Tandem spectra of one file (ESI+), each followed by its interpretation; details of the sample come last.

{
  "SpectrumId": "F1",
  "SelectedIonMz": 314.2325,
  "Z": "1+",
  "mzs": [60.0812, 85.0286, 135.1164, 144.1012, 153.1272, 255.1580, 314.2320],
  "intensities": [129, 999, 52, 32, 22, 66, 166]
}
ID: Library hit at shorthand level: CAR 10:1 | C17H32NO4 | [M]+. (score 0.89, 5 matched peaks).
Assigned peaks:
- 314.2320: precursor
- 255.1580: C14H23O4+ (C3H9N lost)
- 153.1272: C10H17O+
- 135.1164: C10H15+
- 85.0286: C4H5O2+
- 60.0812: C3H10N+

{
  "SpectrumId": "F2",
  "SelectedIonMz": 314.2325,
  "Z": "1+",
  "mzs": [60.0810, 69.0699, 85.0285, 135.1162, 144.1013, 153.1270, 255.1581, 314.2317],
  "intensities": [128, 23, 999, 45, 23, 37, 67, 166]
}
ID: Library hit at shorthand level: CAR 10:1 | C17H32NO4 | [M]+. The chain is known only by its carbons and double bonds. Compound class: acylcarnitine. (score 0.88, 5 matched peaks).
Assigned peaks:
- 314.2317: precursor
- 255.1581: C14H23O4+ (C3H9N lost)
- 153.1270: C10H17O+
- 135.1162: C10H15+
- 85.0285: C4H5O2+
- 60.0810: C3H10N+

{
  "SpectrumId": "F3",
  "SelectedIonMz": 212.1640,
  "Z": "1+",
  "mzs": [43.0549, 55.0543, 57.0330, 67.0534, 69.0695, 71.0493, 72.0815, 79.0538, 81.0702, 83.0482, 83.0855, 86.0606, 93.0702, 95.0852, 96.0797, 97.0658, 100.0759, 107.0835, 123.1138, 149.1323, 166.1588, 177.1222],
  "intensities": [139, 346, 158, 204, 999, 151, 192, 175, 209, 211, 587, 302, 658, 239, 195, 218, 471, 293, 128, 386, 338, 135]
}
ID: The ion is C12H22NO2+.
Chance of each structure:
- 12-amino-12-oxododecanoic acid, NC(=O)CCCCCCCCCCC(=O)O as [M+H-H2O]+ (in silico), p=0.06
- azacyclotridecane-2,13-dione, O=C1CCCCCCCCCCC(=O)N1 as [M+H]+, p=0.06
- other, p=0.88
Assigned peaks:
- 166.1588: C11H20N+ (CH2O2 lost)
- 149.1323: C11H17+ (CH5NO2 lost)
- 100.0759: C5H10NO+
- 96.0797: C6H10N+
- 95.0852: C7H11+
- 93.0702: C7H9+
- 86.0606: C4H8NO+
- 83.0855: C6H11+
- 83.0482: C5H7O+
- 81.0702: C6H9+
- 79.0538: C6H7+
- 72.0815: C4H10N+
- 71.0493: C4H7O+
- 69.0695: C5H9+
- 67.0534: C5H7+
- 57.0330: C3H5O+
- 55.0543: C4H7+
- 43.0549: C3H7+

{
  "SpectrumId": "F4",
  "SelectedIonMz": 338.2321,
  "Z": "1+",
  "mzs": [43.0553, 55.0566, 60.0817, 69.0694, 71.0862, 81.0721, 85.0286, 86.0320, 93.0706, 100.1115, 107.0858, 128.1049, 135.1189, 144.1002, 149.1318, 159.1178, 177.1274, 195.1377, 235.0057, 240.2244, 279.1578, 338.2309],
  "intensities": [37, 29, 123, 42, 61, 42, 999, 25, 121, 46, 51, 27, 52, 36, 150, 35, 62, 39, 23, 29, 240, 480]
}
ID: acylcarnitine; CAR 12:3; C19H31NO4; [M+H]+. The chain is known only by its carbons and double bonds.
Assigned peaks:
- 338.2309: precursor
- 279.1578: C16H23O4+ (C3H9N lost)
- 177.1274: C12H17O+
- 149.1318: C11H17+
- 107.0858: C8H11+
- 100.1115: C6H14N+
- 93.0706: C7H9+
- 85.0286: C4H5O2+
- 71.0862: C5H11+
- 69.0694: C5H9+

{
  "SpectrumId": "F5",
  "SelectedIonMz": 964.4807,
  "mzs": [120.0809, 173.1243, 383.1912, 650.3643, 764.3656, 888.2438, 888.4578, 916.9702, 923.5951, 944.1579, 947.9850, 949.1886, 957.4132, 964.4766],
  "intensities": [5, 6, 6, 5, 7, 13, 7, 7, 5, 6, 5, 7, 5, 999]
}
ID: Unknown.

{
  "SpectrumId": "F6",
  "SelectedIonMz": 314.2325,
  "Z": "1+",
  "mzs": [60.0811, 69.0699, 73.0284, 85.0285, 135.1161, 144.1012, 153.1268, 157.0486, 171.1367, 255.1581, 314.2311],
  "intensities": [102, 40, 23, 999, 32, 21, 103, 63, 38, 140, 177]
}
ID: [M]+ of CAR 10:1, C17H32NO4; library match, given at the level the spectrum supports. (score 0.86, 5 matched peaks).
Assigned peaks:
- 314.2311: precursor
- 255.1581: C14H23O4+ (C3H9N lost)
- 153.1268: C10H17O+
- 135.1161: C10H15+
- 85.0285: C4H5O2+
- 60.0811: C3H10N+

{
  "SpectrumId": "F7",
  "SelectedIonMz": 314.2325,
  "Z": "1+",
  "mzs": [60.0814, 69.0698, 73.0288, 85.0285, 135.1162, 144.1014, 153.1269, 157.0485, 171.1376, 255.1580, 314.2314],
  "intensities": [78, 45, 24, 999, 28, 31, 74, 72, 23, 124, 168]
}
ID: C17H32NO4, seen as [M]+: CAR 10:1. Compound class: acylcarnitine. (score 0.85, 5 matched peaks).
Assigned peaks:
- 314.2314: precursor
- 255.1580: C14H23O4+ (C3H9N lost)
- 153.1269: C10H17O+
- 135.1162: C10H15+
- 85.0285: C4H5O2+
- 60.0814: C3H10N+

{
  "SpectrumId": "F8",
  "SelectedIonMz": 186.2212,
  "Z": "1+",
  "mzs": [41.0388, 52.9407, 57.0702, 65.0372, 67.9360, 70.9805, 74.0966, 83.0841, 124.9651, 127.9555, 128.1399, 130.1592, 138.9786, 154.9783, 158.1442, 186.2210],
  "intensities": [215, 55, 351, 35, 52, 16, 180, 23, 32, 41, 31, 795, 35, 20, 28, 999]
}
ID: The ion is C12H28N+. Class: Organonitrogen compounds.
Assigned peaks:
- 186.2210: precursor
- 130.1592: C8H20N+ (C4H8 lost)
- 74.0966: C4H12N+
- 57.0702: C4H9+
- 41.0388: C3H5+

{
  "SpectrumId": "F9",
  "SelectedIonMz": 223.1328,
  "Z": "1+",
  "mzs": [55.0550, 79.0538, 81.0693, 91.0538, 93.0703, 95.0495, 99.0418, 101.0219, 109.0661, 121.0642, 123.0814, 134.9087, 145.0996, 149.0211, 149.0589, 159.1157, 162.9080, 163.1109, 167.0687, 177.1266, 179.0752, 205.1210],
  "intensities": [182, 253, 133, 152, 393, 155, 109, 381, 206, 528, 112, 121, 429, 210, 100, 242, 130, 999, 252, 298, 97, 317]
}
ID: The ion is C13H19O3+.
Assigned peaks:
- 205.1210: C13H17O2+ (H2O lost)
- 177.1266: C12H17O+ (CH2O2 lost)
- 163.1109: C11H15O+ (C2H4O2 lost)
- 159.1157: C12H15+ (CH2O2 + H2O lost)
- 149.0589: C9H9O2+ (C4H10O lost)
- 121.0642: C8H9O+
- 95.0495: C6H7O+
- 93.0703: C7H9+
- 91.0538: C7H7+
- 81.0693: C6H9+
- 79.0538: C6H7+
- 55.0550: C4H7+

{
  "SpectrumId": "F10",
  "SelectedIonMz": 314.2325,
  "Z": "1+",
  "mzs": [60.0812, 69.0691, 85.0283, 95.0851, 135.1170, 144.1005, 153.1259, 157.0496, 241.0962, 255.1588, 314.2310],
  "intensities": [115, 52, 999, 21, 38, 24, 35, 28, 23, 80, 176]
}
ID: acylcarnitine; CAR 10:1; C17H31NO4; [M+H]+. Double-bond position and branching are not determined.
Assigned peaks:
- 314.2310: precursor
- 255.1588: C14H23O4+ (C3H9N lost)
- 85.0283: C4H5O2+
- 69.0691: C5H9+
- 60.0812: C3H10N+

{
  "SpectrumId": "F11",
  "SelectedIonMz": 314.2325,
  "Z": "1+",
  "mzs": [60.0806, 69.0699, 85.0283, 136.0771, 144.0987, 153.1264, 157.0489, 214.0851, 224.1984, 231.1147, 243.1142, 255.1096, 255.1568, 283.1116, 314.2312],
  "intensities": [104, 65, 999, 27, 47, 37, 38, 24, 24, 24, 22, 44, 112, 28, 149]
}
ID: acylcarnitine; CAR 10:1; C17H31NO4; [M+H]+.
Assigned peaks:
- 314.2312: precursor
- 85.0283: C4H5O2+
- 69.0699: C5H9+
- 60.0806: C3H10N+

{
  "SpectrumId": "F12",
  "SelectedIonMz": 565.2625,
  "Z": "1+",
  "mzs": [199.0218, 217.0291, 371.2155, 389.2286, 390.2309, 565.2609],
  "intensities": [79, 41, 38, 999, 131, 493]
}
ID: No confident match or formula.

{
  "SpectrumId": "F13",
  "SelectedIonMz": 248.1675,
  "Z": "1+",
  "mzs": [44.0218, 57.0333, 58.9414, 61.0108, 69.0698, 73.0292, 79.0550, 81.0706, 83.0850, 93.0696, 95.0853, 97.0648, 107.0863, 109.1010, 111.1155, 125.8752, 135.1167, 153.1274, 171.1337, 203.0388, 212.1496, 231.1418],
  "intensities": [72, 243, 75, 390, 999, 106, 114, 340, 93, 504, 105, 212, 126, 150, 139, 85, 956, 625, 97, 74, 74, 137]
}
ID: The ion is C12H26NO2S+.
Assigned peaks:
- 153.1274: C10H17O+ (C2H9NOS lost)
- 135.1167: C10H15+
- 109.1010: C8H13+
- 97.0648: C6H9O+
- 95.0853: C7H11+
- 93.0696: C7H9+
- 83.0850: C6H11+
- 81.0706: C6H9+
- 79.0550: C6H7+
- 73.0292: C3H5O2+
- 69.0698: C5H9+
- 61.0108: C2H5S+
- 57.0333: C3H5O+

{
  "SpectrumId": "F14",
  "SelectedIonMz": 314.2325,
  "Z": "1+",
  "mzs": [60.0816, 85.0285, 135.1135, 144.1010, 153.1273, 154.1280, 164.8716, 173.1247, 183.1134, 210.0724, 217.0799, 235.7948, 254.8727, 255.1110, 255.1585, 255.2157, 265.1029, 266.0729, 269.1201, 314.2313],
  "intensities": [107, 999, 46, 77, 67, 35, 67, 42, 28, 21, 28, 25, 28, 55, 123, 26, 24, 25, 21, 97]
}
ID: Lipid: CAR 10:1 (C17H31NO4, [M+H]+).
Assigned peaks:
- 314.2313: precursor
- 255.1585: C14H23O4+ (C3H9N lost)
- 153.1273: C10H17O+
- 144.1010: C7H14NO2+
- 85.0285: C4H5O2+

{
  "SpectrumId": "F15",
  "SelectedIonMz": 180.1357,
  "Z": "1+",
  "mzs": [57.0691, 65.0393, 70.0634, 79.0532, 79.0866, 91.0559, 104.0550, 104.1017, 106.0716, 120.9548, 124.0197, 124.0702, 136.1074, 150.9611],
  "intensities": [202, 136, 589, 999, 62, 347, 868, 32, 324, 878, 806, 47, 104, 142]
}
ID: Unassigned.

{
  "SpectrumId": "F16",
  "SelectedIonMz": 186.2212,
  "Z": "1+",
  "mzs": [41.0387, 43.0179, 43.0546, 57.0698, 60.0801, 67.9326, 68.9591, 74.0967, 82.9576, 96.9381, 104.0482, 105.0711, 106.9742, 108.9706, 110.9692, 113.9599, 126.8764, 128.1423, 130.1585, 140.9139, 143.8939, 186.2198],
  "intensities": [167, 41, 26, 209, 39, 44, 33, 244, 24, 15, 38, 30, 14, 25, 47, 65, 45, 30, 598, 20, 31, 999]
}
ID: The ion is C12H28N+.
Assigned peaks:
- 186.2198: precursor
- 130.1585: C8H20N+ (C4H8 lost)
- 128.1423: C8H18N+ (C4H10 lost)
- 74.0967: C4H12N+
- 60.0801: C3H10N+
- 57.0698: C4H9+
- 43.0546: C3H7+
- 41.0387: C3H5+

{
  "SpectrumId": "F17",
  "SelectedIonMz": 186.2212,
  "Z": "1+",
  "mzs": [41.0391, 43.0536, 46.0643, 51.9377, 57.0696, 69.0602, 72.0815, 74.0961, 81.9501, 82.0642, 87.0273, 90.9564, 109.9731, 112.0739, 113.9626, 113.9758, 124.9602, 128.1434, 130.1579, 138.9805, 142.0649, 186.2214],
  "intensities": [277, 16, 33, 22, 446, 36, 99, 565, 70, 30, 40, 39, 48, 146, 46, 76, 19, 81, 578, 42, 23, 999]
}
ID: The ion is C12H28N+. Class: Organonitrogen compounds.
Assigned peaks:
- 186.2214: precursor
- 130.1579: C8H20N+ (C4H8 lost)
- 128.1434: C8H18N+ (C4H10 lost)
- 74.0961: C4H12N+
- 72.0815: C4H10N+
- 57.0696: C4H9+
- 46.0643: C2H8N+
- 41.0391: C3H5+

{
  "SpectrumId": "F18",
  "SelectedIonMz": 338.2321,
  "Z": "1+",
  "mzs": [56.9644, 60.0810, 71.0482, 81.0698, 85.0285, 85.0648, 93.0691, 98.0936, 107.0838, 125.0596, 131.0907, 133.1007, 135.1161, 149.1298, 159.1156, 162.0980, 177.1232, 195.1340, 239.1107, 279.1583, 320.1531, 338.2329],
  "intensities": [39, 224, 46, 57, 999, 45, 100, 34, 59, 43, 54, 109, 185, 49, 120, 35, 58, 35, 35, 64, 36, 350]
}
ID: Level 3: CAR 12:3 | C19H31NO4 | [M+H]+.
Assigned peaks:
- 338.2329: precursor
- 279.1583: C16H23O4+ (C3H9N lost)
- 159.1156: C12H15+
- 135.1161: C10H15+
- 133.1007: C10H13+
- 125.0596: C7H9O2+
- 93.0691: C7H9+
- 85.0648: C5H9O+
- 85.0285: C4H5O2+
- 81.0698: C6H9+
- 71.0482: C4H7O+
- 60.0810: C3H10N+

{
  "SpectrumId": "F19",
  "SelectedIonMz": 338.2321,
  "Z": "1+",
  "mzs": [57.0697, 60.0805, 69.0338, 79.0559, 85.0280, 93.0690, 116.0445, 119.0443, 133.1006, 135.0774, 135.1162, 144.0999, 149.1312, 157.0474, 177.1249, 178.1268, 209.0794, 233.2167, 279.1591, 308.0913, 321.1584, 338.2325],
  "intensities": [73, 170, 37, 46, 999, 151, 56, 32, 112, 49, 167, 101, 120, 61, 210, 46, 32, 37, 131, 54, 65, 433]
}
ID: Fragments are those of a acylcarnitine. Mass fits CAR 12:3, C19H31NO4, as [M+H]+.
Assigned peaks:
- 338.2325: precursor
- 279.1591: C16H23O4+ (C3H9N lost)
- 149.1312: C11H17+
- 135.1162: C10H15+
- 133.1006: C10H13+
- 93.0690: C7H9+
- 85.0280: C4H5O2+
- 60.0805: C3H10N+
- 57.0697: C4H9+

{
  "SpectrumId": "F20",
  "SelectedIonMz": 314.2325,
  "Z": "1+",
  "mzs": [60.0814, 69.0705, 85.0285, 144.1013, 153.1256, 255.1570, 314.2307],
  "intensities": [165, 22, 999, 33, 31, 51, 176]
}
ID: Fragments are those of a acylcarnitine. Mass fits CAR 10:1, C17H31NO4, as [M+H]+. Double-bond position and branching are not determined.
Assigned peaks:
- 314.2307: precursor
- 85.0285: C4H5O2+
- 60.0814: C3H10N+

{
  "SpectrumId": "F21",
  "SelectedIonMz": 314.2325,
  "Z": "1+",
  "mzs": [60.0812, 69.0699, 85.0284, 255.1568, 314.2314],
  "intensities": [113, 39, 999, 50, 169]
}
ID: Level 3: CAR 10:1 | C17H31NO4 | [M+H]+.
Assigned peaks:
- 314.2314: precursor
- 85.0284: C4H5O2+
- 60.0812: C3H10N+

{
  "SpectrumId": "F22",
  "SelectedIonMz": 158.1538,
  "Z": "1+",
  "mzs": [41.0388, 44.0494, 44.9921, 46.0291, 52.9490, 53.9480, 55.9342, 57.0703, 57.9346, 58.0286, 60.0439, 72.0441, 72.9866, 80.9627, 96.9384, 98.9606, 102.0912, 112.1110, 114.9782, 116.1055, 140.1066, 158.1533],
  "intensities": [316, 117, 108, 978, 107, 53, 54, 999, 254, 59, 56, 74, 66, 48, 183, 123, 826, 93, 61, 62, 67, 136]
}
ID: Ion C9H20NO+, likely [M+H]+ of C9H19NO; structure open.
Chance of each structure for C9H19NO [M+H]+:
- N,N-dibutylformamide, CCCCN(C=O)CCCC, p=0.17
- N,N-bis(2-methylpropyl)formamide, CC(C)CN(C=O)CC(C)C, p=0.06
- other, p=0.77
Assigned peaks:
- 158.1533: precursor
- 112.1110: C7H14N+ (C2H6O lost)
- 102.0912: C5H12NO+ (C4H8 lost)
- 72.0441: C3H6NO+ (C6H14 lost)
- 60.0439: C2H6NO+ (C7H14 lost)
- 58.0286: C2H4NO+
- 57.0703: C4H9+
- 46.0291: CH4NO+
- 44.0494: C2H6N+
- 41.0388: C3H5+

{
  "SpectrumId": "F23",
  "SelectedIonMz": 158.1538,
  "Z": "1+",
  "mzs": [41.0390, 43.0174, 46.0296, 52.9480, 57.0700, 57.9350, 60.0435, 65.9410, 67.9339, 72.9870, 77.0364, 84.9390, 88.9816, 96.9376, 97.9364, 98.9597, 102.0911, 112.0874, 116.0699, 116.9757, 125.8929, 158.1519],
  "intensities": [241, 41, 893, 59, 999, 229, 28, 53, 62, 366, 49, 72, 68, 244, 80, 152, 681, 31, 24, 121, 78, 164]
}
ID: Ion C9H20NO+, likely [M+H]+ of C9H19NO; structure open.
Chance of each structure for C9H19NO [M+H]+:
- N,N-dibutylformamide, CCCCN(C=O)CCCC, p=0.17
- N,N-bis(2-methylpropyl)formamide, CC(C)CN(C=O)CC(C)C, p=0.06
- other, p=0.77
Assigned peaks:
- 158.1519: precursor
- 102.0911: C5H12NO+ (C4H8 lost)
- 57.0700: C4H9+
- 46.0296: CH4NO+
- 43.0174: C2H3O+
- 41.0390: C3H5+

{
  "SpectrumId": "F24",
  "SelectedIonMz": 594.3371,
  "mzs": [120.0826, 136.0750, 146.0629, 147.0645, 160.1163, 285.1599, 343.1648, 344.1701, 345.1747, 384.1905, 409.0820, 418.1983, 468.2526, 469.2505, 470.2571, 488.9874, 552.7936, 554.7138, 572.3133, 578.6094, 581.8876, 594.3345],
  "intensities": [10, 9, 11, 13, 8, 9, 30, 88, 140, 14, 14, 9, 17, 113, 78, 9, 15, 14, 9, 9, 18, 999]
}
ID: No annotation.

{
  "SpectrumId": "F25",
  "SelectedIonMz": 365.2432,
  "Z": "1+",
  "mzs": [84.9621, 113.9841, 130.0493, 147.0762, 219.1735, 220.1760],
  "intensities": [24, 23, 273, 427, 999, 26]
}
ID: Ion C20H33N2O4+, likely [M+H]+ of C20H32N2O4; structure open.
Chance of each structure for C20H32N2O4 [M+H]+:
- CC(C)(C)c1cc(CNC(CCC(N)=O)C(=O)O)cc(C(C)(C)C)c1O (in silico), p=0.22
- other, p=0.78
Assigned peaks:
- 219.1735: C15H23O+
- 147.0762: C5H11N2O3+
- 130.0493: C5H8NO3+

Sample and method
Source: Homo sapiens
Acquired on: 6545 Q-TOF LC/MS
Dataset: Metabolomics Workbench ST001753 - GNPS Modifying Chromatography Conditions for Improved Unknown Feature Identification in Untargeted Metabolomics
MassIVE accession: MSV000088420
